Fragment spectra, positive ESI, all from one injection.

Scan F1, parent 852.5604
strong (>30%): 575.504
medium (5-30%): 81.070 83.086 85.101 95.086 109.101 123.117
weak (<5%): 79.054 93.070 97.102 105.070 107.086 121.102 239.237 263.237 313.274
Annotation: PI 34:2, C43H79O13P, [M+NH4]+; phosphatidylinositol by its class-specific fragments. Observed at 1026 s.
Peaks:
- 575.504 C37H67O4+
- 123.117 C9H15+
- 109.101 C8H13+
- 97.102 C7H13+
- 95.086 C7H11+
- 85.101 C6H13+
- 83.086 C6H11+
- 81.070 C6H9+

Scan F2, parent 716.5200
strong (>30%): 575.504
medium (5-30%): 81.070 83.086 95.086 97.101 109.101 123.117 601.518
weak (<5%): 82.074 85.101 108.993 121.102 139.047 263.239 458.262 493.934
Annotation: [M+H]+ of PE 34:2, C39H74NO8P (rule-based lipid annotation). Observed at 1028 s.
Peaks:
- 575.504 C37H67O4+
- 123.117 C9H15+
- 109.101 C8H13+
- 97.101 C7H13+
- 95.086 C7H11+
- 83.086 C6H11+
- 81.070 C6H9+

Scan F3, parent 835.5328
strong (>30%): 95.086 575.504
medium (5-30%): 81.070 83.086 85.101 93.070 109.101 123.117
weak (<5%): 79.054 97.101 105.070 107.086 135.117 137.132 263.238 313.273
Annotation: Ion C43H80O13P+, likely [M+H]+ of C43H79O13P; structure open. Likely class: Glycerophospholipids. Observed at 1032 s.
Peaks:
- 575.504 C37H67O4+
- 123.117 C9H15+
- 109.101 C8H13+
- 97.101 C7H13+
- 95.086 C7H11+
- 93.070 C7H9+
- 85.101 C6H13+
- 83.086 C6H11+
- 81.070 C6H9+
- 79.054 C6H7+

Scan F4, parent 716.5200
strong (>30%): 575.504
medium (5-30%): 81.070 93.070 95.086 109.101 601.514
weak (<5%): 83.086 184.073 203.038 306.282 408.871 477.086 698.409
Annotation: Fragments are those of a phosphatidylethanolamine. Mass fits PE 34:2, C39H74NO8P, as [M+H]+. Only the total of carbons and double bonds is known. Observed at 1023 s.
Peaks:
- 575.504 C37H67O4+
- 109.101 C8H13+
- 95.086 C7H11+
- 93.070 C7H9+
- 83.086 C6H11+
- 81.070 C6H9+

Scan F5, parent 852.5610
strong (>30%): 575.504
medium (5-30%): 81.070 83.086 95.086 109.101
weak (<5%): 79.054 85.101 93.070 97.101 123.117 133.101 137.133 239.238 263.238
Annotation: Lipid: PI 34:2 (C43H79O13P, [M+NH4]+). Observed at 1020 s.
Peaks:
- 575.504 C37H67O4+
- 123.117 C9H15+
- 109.101 C8H13+
- 95.086 C7H11+
- 85.101 C6H13+
- 83.086 C6H11+
- 81.070 C6H9+

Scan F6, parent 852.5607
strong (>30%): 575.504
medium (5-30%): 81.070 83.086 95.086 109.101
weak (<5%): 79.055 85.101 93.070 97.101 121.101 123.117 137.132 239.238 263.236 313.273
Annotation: Level 3: PI 34:2 | C43H79O13P | [M+NH4]+. Only the total of carbons and double bonds is known. Observed at 1031 s.
Peaks:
- 575.504 C37H67O4+
- 123.117 C9H15+
- 109.101 C8H13+
- 97.101 C7H13+
- 95.086 C7H11+
- 85.101 C6H13+
- 83.086 C6H11+
- 81.070 C6H9+

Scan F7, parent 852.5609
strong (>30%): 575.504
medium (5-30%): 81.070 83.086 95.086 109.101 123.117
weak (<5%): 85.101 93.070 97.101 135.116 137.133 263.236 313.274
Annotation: Fragments are those of a phosphatidylinositol. Mass fits PI 34:2, C43H79O13P, as [M+NH4]+. Observed at 1015 s.
Peaks:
- 575.504 C37H67O4+
- 123.117 C9H15+
- 109.101 C8H13+
- 95.086 C7H11+
- 93.070 C7H9+
- 83.086 C6H11+
- 81.070 C6H9+

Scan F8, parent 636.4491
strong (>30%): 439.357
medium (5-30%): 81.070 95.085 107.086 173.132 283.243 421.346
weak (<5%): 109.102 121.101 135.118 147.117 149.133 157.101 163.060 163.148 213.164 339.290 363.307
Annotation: Ion C36H62NO8+, likely [M+NH4]+ of C36H58O8; structure open. Likely class: Prenol lipids. Observed at 1017 s.
Peaks:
- 439.357 C30H47O2+
- 339.290 C21H39O3+
- 283.243 C21H31+
- 173.132 C13H17+
- 163.148 C12H19+
- 163.060 C6H11O5+
- 157.101 C12H13+
- 121.101 C9H13+
- 107.086 C8H11+
- 95.085 C7H11+
- 81.070 C6H9+
Chance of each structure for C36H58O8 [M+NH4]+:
- 12% Clavaric acid, CC(CCC(O)C(C)(C)O)C1CCC2(C)C3=C(CCC12C)C1(C)CC(OC(=O)CC(C)(O)CC(=O)O)C(=O)C(C)(C)C1CC3
- 88% not listed

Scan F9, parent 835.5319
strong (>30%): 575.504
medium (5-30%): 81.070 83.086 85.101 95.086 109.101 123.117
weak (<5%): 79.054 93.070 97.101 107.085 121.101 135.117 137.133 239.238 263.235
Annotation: Ion C43H80O13P+, likely [M+H]+ of C43H79O13P; structure open. Likely class: Glycerophospholipids. Observed at 1023 s.
Peaks:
- 575.504 C37H67O4+
- 123.117 C9H15+
- 109.101 C8H13+
- 95.086 C7H11+
- 85.101 C6H13+
- 83.086 C6H11+
- 81.070 C6H9+

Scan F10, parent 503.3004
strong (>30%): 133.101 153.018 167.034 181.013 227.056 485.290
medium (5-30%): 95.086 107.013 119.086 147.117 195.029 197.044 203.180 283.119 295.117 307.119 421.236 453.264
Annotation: Ion formula C29H43O7+; adduct and structure open. Observed at 1036 s.
Peaks:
- 485.290 C29H41O6+ (H2O lost)
- 453.264 C28H37O5+ (CH6O2 lost)
- 421.236 C27H33O4+ (C2H10O3 lost)
- 307.119 C16H19O6+
- 295.117 C15H19O6+
- 283.119 C14H19O6+
- 227.056 C10H11O6+
- 203.180 C15H23+
- 197.044 C9H9O5+
- 195.029 C9H7O5+
- 181.013 C8H5O5+
- 167.034 C8H7O4+
- 153.018 C7H5O4+
- 147.117 C11H15+
- 133.101 C10H13+
- 119.086 C9H11+
- 95.086 C7H11+

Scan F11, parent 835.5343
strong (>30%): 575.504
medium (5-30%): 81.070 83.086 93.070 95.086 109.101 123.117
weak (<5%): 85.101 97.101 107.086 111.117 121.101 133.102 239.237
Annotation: Ion C43H80O13P+, likely [M+H]+ of C43H79O13P; structure open. Likely class: Glycerophospholipids. Observed at 1022 s.
Peaks:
- 575.504 C37H67O4+
- 123.117 C9H15+
- 109.101 C8H13+
- 95.086 C7H11+
- 93.070 C7H9+
- 83.086 C6H11+
- 81.070 C6H9+

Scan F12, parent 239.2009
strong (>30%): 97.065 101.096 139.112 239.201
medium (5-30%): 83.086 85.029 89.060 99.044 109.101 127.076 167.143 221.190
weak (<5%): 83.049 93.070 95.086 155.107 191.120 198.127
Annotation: Ion formula C15H27O2+; adduct and structure open. Observed at 1030 s.
Peaks:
- 239.201 precursor
- 221.190 C15H25O+ (H2O lost)
- 167.143 C11H19O+ (C4H8O lost)
- 155.107 C9H15O2+ (C6H12 lost)
- 139.112 C9H15O+
- 127.076 C7H11O2+
- 109.101 C8H13+
- 101.096 C6H13O+
- 99.044 C5H7O2+
- 97.065 C6H9O+
- 95.086 C7H11+
- 93.070 C7H9+
- 85.029 C4H5O2+
- 83.086 C6H11+
- 83.049 C5H7O+

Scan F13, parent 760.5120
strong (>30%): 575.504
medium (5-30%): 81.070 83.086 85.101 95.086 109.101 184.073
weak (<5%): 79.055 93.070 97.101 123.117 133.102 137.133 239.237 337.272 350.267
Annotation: Lipid: PS 34:2 (C40H74NO10P, [M+H]+). Sum composition; the individual chains are not resolved. Observed at 1014 s.
Peaks:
- 575.504 C37H67O4+
- 239.237 C16H31O+
- 109.101 C8H13+
- 95.086 C7H11+
- 85.101 C6H13+
- 83.086 C6H11+
- 81.070 C6H9+

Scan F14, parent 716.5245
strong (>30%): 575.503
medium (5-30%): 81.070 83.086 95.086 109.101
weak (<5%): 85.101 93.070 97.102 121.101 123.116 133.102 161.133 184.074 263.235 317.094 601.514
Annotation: [M+H]+ of PE 34:2, C39H74NO8P (rule-based lipid annotation). Observed at 1034 s.
Peaks:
- 575.503 C37H67O4+
- 109.101 C8H13+
- 95.086 C7H11+
- 85.101 C6H13+
- 83.086 C6H11+
- 81.070 C6H9+

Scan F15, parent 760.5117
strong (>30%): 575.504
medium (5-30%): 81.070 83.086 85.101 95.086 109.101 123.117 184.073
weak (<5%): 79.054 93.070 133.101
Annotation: [M+H]+ of PS 34:2, C40H74NO10P (rule-based lipid annotation). Observed at 1026 s.
Peaks:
- 575.504 C37H67O4+
- 123.117 C9H15+
- 109.101 C8H13+
- 95.086 C7H11+
- 85.101 C6H13+
- 83.086 C6H11+
- 81.070 C6H9+

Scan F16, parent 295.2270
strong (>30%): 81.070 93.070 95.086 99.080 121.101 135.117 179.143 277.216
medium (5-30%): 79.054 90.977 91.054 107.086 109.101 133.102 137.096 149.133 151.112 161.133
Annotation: Ion C18H31O3+, likely [M+H]+ of C18H30O3; structure open. Observed at 1015 s.
Peaks:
- 277.216 C18H29O2+ (H2O lost)
- 179.143 C12H19O+
- 161.133 C12H17+
- 151.112 C10H15O+
- 149.133 C11H17+
- 137.096 C9H13O+
- 135.117 C10H15+
- 133.102 C10H13+
- 121.101 C9H13+
- 109.101 C8H13+
- 107.086 C8H11+
- 99.080 C6H11O+
- 95.086 C7H11+
- 93.070 C7H9+
- 91.054 C7H7+
- 81.070 C6H9+
- 79.054 C6H7+

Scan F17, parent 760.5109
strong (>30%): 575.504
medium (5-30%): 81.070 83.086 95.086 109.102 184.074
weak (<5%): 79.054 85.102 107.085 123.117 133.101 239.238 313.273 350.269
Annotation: PS 34:2, C40H74NO10P, [M+H]+; phosphatidylserine by its class-specific fragments. Observed at 1020 s.
Peaks:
- 575.504 C37H67O4+
- 350.269 C21H36NO3+
- 313.273 C19H37O3+
- 123.117 C9H15+
- 109.102 C8H13+
- 95.086 C7H11+
- 83.086 C6H11+
- 81.070 C6H9+

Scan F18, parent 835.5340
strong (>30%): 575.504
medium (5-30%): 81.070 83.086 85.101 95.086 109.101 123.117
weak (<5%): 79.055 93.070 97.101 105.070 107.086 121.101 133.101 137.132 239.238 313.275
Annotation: Ion C43H80O13P+, likely [M+H]+ of C43H79O13P; structure open. Likely class: Glycerophospholipids. Observed at 1027 s.
Peaks:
- 575.504 C37H67O4+
- 133.101 C10H13+
- 123.117 C9H15+
- 109.101 C8H13+
- 95.086 C7H11+
- 85.101 C6H13+
- 83.086 C6H11+
- 81.070 C6H9+

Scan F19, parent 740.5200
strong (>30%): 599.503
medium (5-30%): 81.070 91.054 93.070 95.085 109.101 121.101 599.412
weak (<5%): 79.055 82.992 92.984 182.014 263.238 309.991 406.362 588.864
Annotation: phosphatidylethanolamine; PE 36:4; C41H74NO8P; [M+H]+. Observed at 1033 s.
Peaks:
- 599.503 C39H67O4+
- 263.238 C18H31O+
- 121.101 C9H13+
- 109.101 C8H13+
- 95.085 C7H11+
- 93.070 C7H9+
- 91.054 C7H7+
- 81.070 C6H9+
- 79.055 C6H7+

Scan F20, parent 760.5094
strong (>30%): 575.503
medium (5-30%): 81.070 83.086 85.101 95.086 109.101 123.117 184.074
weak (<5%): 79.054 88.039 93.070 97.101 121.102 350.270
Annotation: Fragments are those of a phosphatidylserine. Mass fits PS 34:2, C40H74NO10P, as [M+H]+. Sum composition; the individual chains are not resolved. Observed at 1032 s.
Peaks:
- 575.503 C37H67O4+
- 350.270 C21H36NO3+
- 123.117 C9H15+
- 109.101 C8H13+
- 97.101 C7H13+
- 95.086 C7H11+
- 93.070 C7H9+
- 85.101 C6H13+
- 83.086 C6H11+
- 81.070 C6H9+

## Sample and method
Source: Fusarium culmorum
Mass spectrometer: Q-Exactive
Preparation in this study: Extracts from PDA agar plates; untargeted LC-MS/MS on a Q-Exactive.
Study design: Interaction between the fungus Fusarium culmorum and the bacterium Serratia plymuthica grown on PDA agar plates. Extracts from the interaction zone are compared with the monocultures and the medium alone using untargeted metabolomics.
This injection: treatment: monoculture; medium: PDA agar
Dataset: Fusarium - Serratia Interaction
